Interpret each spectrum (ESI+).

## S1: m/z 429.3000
83.086 <41> (C6H11+); 95.086 <46> (C7H11+); 96.995 <45>; 109.101 <38>; 111.081 <162> (C7H11O+); 113.096 <46> (C7H13O+); 115.075 <37>; 123.117 <42> (C9H15+); 137.096 <39>; 141.127 <184> (C9H17O+); 145.101 <32>; 147.117 <31>; 157.101 <38>; 159.116 <38>; 251.180 <115> (C19H23+); 253.195 <99> (C19H25+); 267.174 <166> (C19H23O+); 269.189 <999> (C19H25O+); 271.205 <74> (C19H27O+); 283.241 <39>; 285.182 <67>; 287.201 <32>; 311.236 <85>; 329.246 <62>; 347.256 <37>; 375.267 <43> (C27H35O+ loss of 3 H2O); 393.275 <102>; 411.285 <64>
ID: Composition C27H41O4+; not identified further. Retention time: 12.0 min.

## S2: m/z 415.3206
67.959 <193>; 69.070 <82> (C5H9+); 81.070 <77> (C6H9+); 99.081 <105> (C6H11O+); 107.086 <71> (C8H11+); 109.101 <185> (C8H13+); 115.075 <122> (C6H11O2+); 121.101 <104>; 123.117 <81> (C9H15+); 127.112 <980> (C8H15O+); 133.101 <82> (C10H13+); 135.117 <69> (C10H15+); 155.085 <74> (C12H11+); 157.101 <455> (C12H13+); 159.117 <104> (C12H15+); 171.117 <91> (C13H15+); 175.148 <116> (C13H19+); 183.117 <181> (C14H15+); 197.132 <159> (C15H17+); 209.132 <125> (C16H17+); 211.148 <372> (C16H19+); 251.180 <134>; 253.194 <143>; 297.221 <92> (C21H29O+); 361.288 <160> (C27H37+ loss of 3 H2O); 379.299 <948> (C27H39O+ loss of 2 H2O); 397.310 <999> (C27H41O2+ loss of H2O); 415.321 <563> (C27H43O3+ precursor)
ID: Composition C27H43O3+; not identified further. Retention time: 12.0 min.

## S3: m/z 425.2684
67.930 <125>; 81.066 <28>; 83.086 <39>; 84.003 <26>; 95.086 <34>; 99.081 <25>; 103.963 <25>; 111.081 <95> (C7H11O+); 119.086 <28>; 121.101 <28>; 123.081 <84> (C8H11O+); 123.117 <33>; 131.077 <30>; 133.102 <36>; 137.096 <32>; 155.086 <86> (C12H11+); 173.097 <75> (C12H13O+); 187.112 <43> (C13H15O+); 209.132 <37>; 249.164 <172> (C19H21+); 251.181 <26>; 265.160 <57> (C19H21O+); 267.174 <490> (C19H23O+); 279.211 <30>; 281.154 <53> (C19H21O2+); 283.170 <75>; 285.185 <999> (C19H25O2+); 407.259 <96> (C27H35O3+ loss of H2O)
ID: Composition C27H37O4+; not identified further. Likely class: Steroids and steroid derivatives. Retention time: 12.1 min.
Chance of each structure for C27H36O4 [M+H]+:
CC1=CCC(C(C)C2CCC3C4CC5OC56CC=CC(=O)C6(C)C4CCC23C)OC1=O (in silico): 13%
CC1=C(C)C(=O)OC(C(O)C2CCC3C4CC=C5CC=CC(=O)C5(C)C4CCC23C)C1: 6%
C=C1C=CC2(OC1)OC1CC3C4CC=C5CC(O)CC(=O)C5(C)C4CCC3(C)C1C2C (in silico): 5%
other: 76%

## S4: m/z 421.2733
67.943 <84>; 95.086 <44> (C7H11+); 123.081 <47> (C8H11O+); 125.096 <54> (C8H13O+); 133.101 <81> (C10H13+); 135.080 <75> (C9H11O+); 137.096 <50> (C9H13O+); 143.086 <47> (C11H11+); 147.081 <54> (C10H11O+); 155.086 <103> (C12H11+); 171.080 <142> (C12H11O+); 173.097 <64> (C12H13O+); 175.112 <72> (C12H15O+); 177.128 <44> (C12H17O+); 209.133 <69> (C16H17+); 211.112 <49> (C15H15O+); 213.128 <47> (C15H17O+); 225.128 <55> (C16H17O+); 265.159 <78> (C19H21O+); 267.173 <293> (C19H23O+); 279.174 <87> (C20H23O+); 333.223 <72>; 345.221 <102> (C25H29O+ loss of C3H8O2); 363.233 <68> (C25H31O2+ loss of C3H6O); 385.251 <93>; 391.262 <113> (C27H35O2+ loss of CH2O); 403.264 <297> (C28H35O2+ loss of H2O); 421.275 <999> (C28H37O3+ precursor)
ID: Composition C28H37O3+; not identified further. Likely class: Steroids and steroid derivatives. Retention time: 12.1 min.

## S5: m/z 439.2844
67.981 <59>; 95.086 <38>; 97.065 <40> (C6H9O+); 109.065 <30>; 109.101 <37>; 111.080 <37>; 123.080 <111> (C8H11O+); 125.096 <53> (C8H13O+); 135.081 <38>; 137.096 <57> (C9H13O+); 141.091 <31>; 155.086 <119> (C12H11+); 171.080 <118> (C12H11O+); 173.096 <34>; 199.112 <33>; 249.163 <77> (C19H21+); 261.165 <31>; 265.158 <51> (C19H21O+); 267.174 <999> (C19H23O+); 269.190 <102> (C19H25O+); 279.172 <31>; 293.190 <30>; 299.164 <49> (C19H23O3+); 321.221 <44> (C23H29O+); 347.236 <33>; 403.265 <104>; 421.277 <250>; 439.290 <406>
ID: Composition C28H39O4+; not identified further. Likely class: Steroids and steroid derivatives. Retention time: 12.1 min.

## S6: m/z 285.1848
81.070 <28>; 93.070 <22>; 95.086 <26>; 109.101 <29>; 131.086 <38> (C10H11+); 133.101 <30>; 143.085 <34>; 145.101 <151> (C11H13+); 147.117 <48> (C11H15+); 155.085 <34>; 157.101 <30>; 159.117 <24>; 171.117 <24>; 173.096 <30>; 183.117 <47> (C14H15+); 191.106 <36>; 197.132 <58> (C15H17+ loss of C4H8O2); 199.148 <25>; 209.132 <24>; 211.111 <26>; 211.148 <30>; 239.179 <908> (C18H23+ loss of CH2O2); 241.194 <30>; 243.137 <34>; 249.164 <121> (C19H21+ loss of 2 H2O); 257.190 <23>; 267.174 <730> (C19H23O+ loss of H2O); 285.185 <999> (C19H25O2+ precursor)
ID: Composition C19H25O2+; not identified further. Retention time: 12.2 min.

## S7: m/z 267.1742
68.036 <12>; 81.070 <30> (C6H9+); 93.070 <13> (C7H9+); 95.086 <24> (C7H11+); 107.086 <22> (C8H11+); 109.101 <15> (C8H13+); 121.065 <52> (C8H9O+); 131.085 <17> (C10H11+); 133.101 <18> (C10H13+); 135.080 <35> (C9H11O+); 143.085 <32> (C11H11+); 145.101 <61> (C11H13+); 155.085 <238> (C12H11+); 157.101 <32> (C12H13+); 159.080 <14> (C11H11O+); 159.117 <40> (C12H15+); 167.086 <25> (C13H11+); 171.080 <224> (C12H11O+ loss of C7H12); 173.096 <70> (C12H13O+ loss of C7H10); 183.117 <19> (C14H15+ loss of C5H8O); 193.101 <33> (C15H13+ loss of C4H10O); 197.132 <22> (C15H17+ loss of C4H6O); 207.117 <21> (C16H15+ loss of C3H8O); 209.132 <20> (C16H17+ loss of C3H6O); 211.111 <17> (C15H15O+ loss of C4H8); 239.179 <318> (C18H23+ loss of CO); 249.164 <117> (C19H21+ loss of H2O); 267.174 <999> (C19H23O+ precursor)
ID: Composition C19H23O+; not identified further. Likely class: Steroids and steroid derivatives. Retention time: 12.2 min.

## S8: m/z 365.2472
67.963 <68>; 95.086 <74> (C7H11+); 99.081 <52> (C6H11O+); 107.086 <33> (C8H11+); 109.101 <44> (C8H13+); 133.101 <39> (C10H13+); 135.080 <111> (C9H11O+); 147.117 <36> (C11H15+); 155.086 <101> (C12H11+); 171.080 <109> (C12H11O+); 173.132 <71> (C13H17+); 181.101 <44> (C14H13+); 197.096 <52> (C14H13O+); 199.112 <52> (C14H15O+); 211.113 <33> (C15H15O+); 213.164 <35> (C16H21+); 223.113 <38> (C16H15O+); 225.127 <56> (C16H17O+); 237.128 <41> (C17H17O+); 249.164 <56> (C19H21+); 267.174 <156> (C19H23O+ loss of C6H10O); 291.173 <131> (C21H23O+ loss of C4H10O); 293.190 <98> (C21H25O+ loss of C4H8O); 305.190 <35> (C22H25O+ loss of C3H8O); 307.205 <155> (C22H27O+ loss of C3H6O); 329.226 <75> (C25H29+ loss of 2 H2O); 347.236 <619> (C25H31O+ loss of H2O); 365.247 <999> (C25H33O2+ precursor)
ID: Composition C25H33O2+; not identified further. Retention time: 12.3 min.

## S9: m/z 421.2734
96.995 <45>; 109.101 <50> (C8H13+); 123.080 <56> (C8H11O+); 125.096 <84> (C8H13O+); 133.101 <94> (C10H13+); 135.081 <77> (C9H11O+); 155.085 <157> (C12H11+); 165.128 <55> (C11H17O+); 171.081 <95> (C12H11O+); 175.112 <131> (C12H15O+); 177.128 <67> (C12H17O+); 209.133 <85> (C16H17+); 211.111 <44> (C15H15O+); 213.127 <55> (C15H17O+); 225.128 <51> (C16H17O+); 265.159 <48> (C19H21O+); 267.174 <286> (C19H23O+); 279.175 <112>; 305.188 <43>; 311.201 <58> (C21H27O2+); 333.221 <104> (C24H29O+ loss of C4H8O2); 345.222 <222> (C25H29O+ loss of C3H8O2); 361.254 <49>; 363.231 <142> (C25H31O2+ loss of C3H6O); 385.253 <107> (C28H33O+ loss of 2 H2O); 391.262 <229> (C27H35O2+ loss of CH2O); 403.263 <421> (C28H35O2+ loss of H2O); 421.274 <999> (C28H37O3+ precursor)
ID: Composition C28H37O3+; not identified further. Likely class: Steroids and steroid derivatives. Retention time: 12.3 min.

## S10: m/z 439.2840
123.081 <32>; 137.096 <24>; 155.085 <142> (C12H11+); 171.080 <115> (C12H11O+); 193.102 <21>; 249.164 <31>; 265.158 <28>; 267.174 <999> (C19H23O+); 269.191 <27>; 403.261 <47>; 421.272 <75>; 439.286 <153> (C28H39O4+ precursor)
ID: Composition C28H39O4+; not identified further. Likely class: Steroids and steroid derivatives. Retention time: 12.3 min.

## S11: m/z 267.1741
67.921 <35>; 69.034 <20> (C4H5O+); 81.070 <35> (C6H9+); 93.070 <16>; 95.086 <16> (C7H11+); 107.086 <32> (C8H11+); 109.102 <19> (C8H13+); 121.065 <88> (C8H9O+); 121.101 <38>; 133.101 <42> (C10H13+); 135.080 <61> (C9H11O+); 143.085 <30> (C11H11+); 145.101 <27> (C11H13+); 155.085 <400> (C12H11+); 157.064 <26> (C11H9O+); 159.080 <30> (C11H11O+); 159.117 <59> (C12H15+); 167.085 <19> (C13H11+); 171.080 <383> (C12H11O+ loss of C7H12); 173.096 <81> (C12H13O+ loss of C7H10); 185.096 <18> (C13H13O+ loss of C6H10); 193.101 <42> (C15H13+ loss of C4H10O); 207.117 <20> (C16H15+ loss of C3H8O); 209.133 <15>; 211.111 <27> (C15H15O+ loss of C4H8); 239.179 <35> (C18H23+ loss of CO); 249.164 <109> (C19H21+ loss of H2O); 267.174 <999> (C19H23O+ precursor)
ID: Composition C19H23O+; not identified further. Retention time: 12.4 min.

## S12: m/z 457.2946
95.086 <22>; 155.085 <94> (C12H11+); 171.080 <147> (C12H11O+); 249.164 <40>; 255.173 <30>; 265.158 <154> (C19H21O+); 267.174 <999> (C19H23O+); 283.169 <55> (C19H23O2+); 285.185 <56> (C19H25O2+); 325.216 <49> (C22H29O2+); 383.257 <139> (C25H35O3+ loss of C3H6O2); 416.158 <45>; 421.277 <42>; 439.287 <50>; 457.297 <65> (C28H41O5+ precursor)
ID: Composition C28H41O5+; not identified further. Likely class: Steroids and steroid derivatives. Retention time: 12.4 min.

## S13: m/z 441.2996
123.080 <27>; 137.096 <50> (C9H13O+); 139.075 <32>; 145.101 <32>; 147.117 <23>; 157.102 <25>; 171.081 <41> (C12H11O+); 175.112 <58> (C12H15O+); 251.180 <103> (C19H23+); 265.159 <141> (C19H21O+); 267.175 <61> (C19H23O+); 269.190 <999> (C19H25O+); 283.169 <80> (C19H23O2+); 301.179 <25>; 349.250 <28>; 369.045 <32>; 387.270 <26>; 393.282 <22>; 405.026 <36>; 405.277 <68>; 423.289 <104> (C28H39O3+ loss of H2O); 441.305 <205> (C28H41O4+ precursor)
ID: Composition C28H41O4+; not identified further. Likely class: Steroids and steroid derivatives. Retention time: 12.4 min.

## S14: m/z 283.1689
81.070 <44> (C6H9+); 89.060 <76>; 97.065 <30>; 107.086 <42> (C8H11+); 121.065 <37>; 133.086 <44>; 135.080 <22>; 147.080 <31>; 147.116 <29>; 157.101 <26>; 159.080 <57> (C11H11O+); 171.080 <499> (C12H11O+); 173.096 <27>; 175.112 <83> (C12H15O+); 209.096 <24>; 223.112 <25>; 265.158 <999> (C19H21O+ loss of H2O); 283.169 <527> (C19H23O2+ precursor)
ID: Composition C19H23O2+; not identified further. Retention time: 12.4 min.

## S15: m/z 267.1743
69.034 <22> (C4H5O+); 81.070 <26> (C6H9+); 93.070 <17> (C7H9+); 107.086 <33> (C8H11+); 109.101 <22> (C8H13+); 121.065 <93> (C8H9O+); 121.101 <16>; 123.080 <16> (C8H11O+); 133.101 <34> (C10H13+); 135.080 <66> (C9H11O+); 137.060 <15>; 143.085 <16> (C11H11+); 145.101 <37> (C11H13+); 147.080 <12> (C10H11O+); 147.117 <12> (C11H15+); 155.085 <266> (C12H11+); 159.080 <22> (C11H11O+); 159.117 <46> (C12H15+); 167.085 <28> (C13H11+); 171.080 <260> (C12H11O+ loss of C7H12); 173.096 <79> (C12H13O+ loss of C7H10); 185.132 <16> (C14H17+ loss of C5H6O); 193.101 <40> (C15H13+ loss of C4H10O); 207.117 <18> (C16H15+ loss of C3H8O); 211.111 <33>; 239.179 <82> (C18H23+ loss of CO); 249.164 <129> (C19H21+ loss of H2O); 267.174 <999> (C19H23O+ precursor)
ID: Composition C19H23O+; not identified further. Likely class: Steroids and steroid derivatives. Retention time: 12.6 min.

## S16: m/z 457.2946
81.070 <23>; 83.061 <26>; 107.086 <26>; 121.065 <28>; 121.101 <22>; 135.117 <24>; 143.086 <21>; 145.101 <28>; 147.080 <30>; 155.086 <103> (C12H11+); 159.116 <20>; 171.081 <97> (C12H11O+); 249.164 <41> (C19H21+); 265.160 <29>; 267.174 <999> (C19H23O+); 283.169 <23>; 285.185 <111> (C19H25O2+); 325.216 <38>; 347.238 <23>; 383.257 <141> (C25H35O3+ loss of C3H6O2); 403.263 <32>; 421.033 <50>; 421.273 <60> (C28H37O3+ loss of 2 H2O); 439.289 <78>; 457.301 <185>
ID: Composition C28H41O5+; not identified further. Likely class: Steroids and steroid derivatives. Retention time: 12.6 min.

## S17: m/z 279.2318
71.050 <139> (C4H7O+); 81.070 <112> (C6H9+); 93.070 <99> (C7H9+); 95.086 <223> (C7H11+); 99.081 <81> (C6H11O+); 105.070 <70> (C8H9+); 107.086 <81> (C8H11+); 109.101 <198> (C8H13+); 119.086 <195> (C9H11+); 121.101 <523>; 123.117 <81> (C9H15+); 127.112 <143> (C8H15O+); 133.101 <71> (C10H13+); 135.117 <244> (C10H15+); 139.112 <139> (C9H15O+); 147.117 <73> (C11H15+); 153.127 <307> (C10H17O+); 159.117 <106>; 163.148 <136> (C12H19+); 173.132 <180>; 175.148 <999> (C13H19+); 187.148 <109>; 193.158 <115> (C13H21O+ loss of C5H10O); 201.164 <78> (C15H21+ loss of C3H10O2); 203.179 <158> (C15H23+ loss of C3H8O2); 243.211 <409> (C18H27+ loss of 2 H2O); 261.221 <260> (C18H29O+ loss of H2O); 279.232 <364> (C18H31O2+ precursor)
ID: Composition C18H31O2+; not identified further. Retention time: 12.6 min.

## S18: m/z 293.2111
67.055 <95> (C5H7+); 71.086 <579> (C5H11+); 81.070 <129> (C6H9+); 83.086 <123> (C6H11+); 93.070 <168> (C7H9+); 95.086 <141> (C7H11+); 99.081 <670> (C6H11O+); 107.049 <80> (C7H7O+); 107.086 <136> (C8H11+); 109.101 <120> (C8H13+); 111.081 <106> (C7H11O+); 119.086 <95> (C9H11+); 121.101 <118>; 133.101 <197> (C10H13+); 135.117 <139> (C10H15+); 141.091 <82>; 147.117 <105> (C11H15+); 149.132 <144> (C11H17+); 151.112 <330>; 159.117 <212> (C12H15+); 161.096 <574> (C11H13O+); 163.112 <294> (C11H15O+); 175.097 <92>; 177.127 <867> (C12H17O+); 229.195 <131> (C17H25+ loss of CH2O2 + H2O); 257.189 <193> (C18H25O+ loss of 2 H2O); 275.200 <999> (C18H27O2+ loss of H2O); 293.213 <719> (C18H29O3+ precursor)
ID: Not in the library, but it fragments like FA 18:2;O offset by -4.0313 = -H4. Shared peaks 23, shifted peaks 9. That gives C18H28O3 ([M+H]+). The scaffold is a hypothesis. Retention time: 12.6 min.

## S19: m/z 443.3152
67.881 <262>; 81.070 <502> (C6H9+); 93.070 <129> (C7H9+); 95.086 <155> (C7H11+); 97.065 <788> (C6H9O+); 99.081 <147> (C6H11O+); 109.065 <911> (C7H9O+); 109.101 <158> (C8H13+); 111.081 <133> (C7H11O+); 121.065 <683> (C8H9O+); 121.101 <113>; 127.075 <999> (C7H11O2+); 135.080 <149> (C9H11O+); 135.117 <291> (C10H15+); 147.080 <287> (C10H11O+); 147.117 <132> (C11H15+); 165.163 <122> (C12H21+); 269.190 <223> (C19H25O+); 309.220 <240>; 333.068 <167>; 335.064 <150>; 369.046 <190>; 371.041 <407>; 405.019 <113>; 407.019 <801>; 407.293 <187> (C28H39O2+ loss of 2 H2O); 425.310 <394>; 443.317 <267> (C28H43O4+ precursor)
ID: Composition C28H43O4+; not identified further. Likely class: Steroids and steroid derivatives. Retention time: 12.7 min.

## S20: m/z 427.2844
67.927 <40>; 83.086 <46> (C6H11+); 95.086 <23>; 109.102 <20>; 111.081 <66> (C7H11O+); 113.060 <36>; 121.102 <20>; 123.080 <21>; 123.117 <20>; 135.080 <37>; 141.091 <23>; 155.086 <47> (C12H11+); 171.080 <61> (C12H11O+); 249.164 <39>; 267.174 <999> (C19H23O+); 269.189 <35>; 283.169 <23>; 299.237 <35>; 327.231 <50> (C22H31O2+); 389.068 <21>; 391.263 <33>; 409.270 <49>
ID: Composition C27H39O4+; not identified further. Retention time: 12.7 min.

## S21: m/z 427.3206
83.086 <62> (C6H11+); 93.070 <20>; 95.086 <25>; 107.086 <26>; 109.101 <21>; 111.081 <72> (C7H11O+); 113.060 <36>; 121.064 <22>; 123.080 <22>; 135.080 <41> (C9H11O+); 155.086 <59> (C12H11+); 171.080 <80> (C12H11O+); 249.163 <41>; 267.174 <999> (C19H23O+); 269.189 <35>; 283.167 <33>; 299.236 <23>; 327.232 <50> (C22H31O2+); 391.261 <25>; 409.267 <54>
ID: Composition C28H43O3+; not identified further. Likely class: Steroids and steroid derivatives. Retention time: 12.7 min.

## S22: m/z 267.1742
69.034 <16>; 81.070 <32> (C6H9+); 95.086 <21> (C7H11+); 107.086 <41> (C8H11+); 109.102 <30> (C8H13+); 121.065 <100> (C8H9O+); 121.101 <20>; 133.101 <38> (C10H13+); 135.080 <58> (C9H11O+); 143.085 <28> (C11H11+); 145.101 <40> (C11H13+); 147.080 <17>; 147.117 <14>; 155.085 <446> (C12H11+); 159.080 <22> (C11H11O+); 159.116 <62> (C12H15+); 167.085 <26> (C13H11+); 171.080 <358> (C12H11O+ loss of C7H12); 173.096 <74> (C12H13O+ loss of C7H10); 181.101 <17>; 193.101 <42> (C15H13+ loss of C4H10O); 207.117 <26> (C16H15+ loss of C3H8O); 209.133 <18> (C16H17+ loss of C3H6O); 211.112 <21> (C15H15O+ loss of C4H8); 223.148 <14>; 239.179 <39> (C18H23+ loss of CO); 249.163 <111> (C19H21+ loss of H2O); 267.174 <999> (C19H23O+ precursor)
ID: Composition C19H23O+; not identified further. Likely class: Steroids and steroid derivatives. Possibly an in-source product of S20. Retention time: 12.7 min.

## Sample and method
Organism or sample type: Solanum capsicoides
Acquired on: Q Exactive Plus
Preparation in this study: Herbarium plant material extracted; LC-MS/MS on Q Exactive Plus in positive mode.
Sample metadata: material: herbarium plant specimen; method: positive mode, Q Exactive Plus
Dataset: RFA Herbarium Solanum samples 2018
Keywords: Solanum, Herbarium
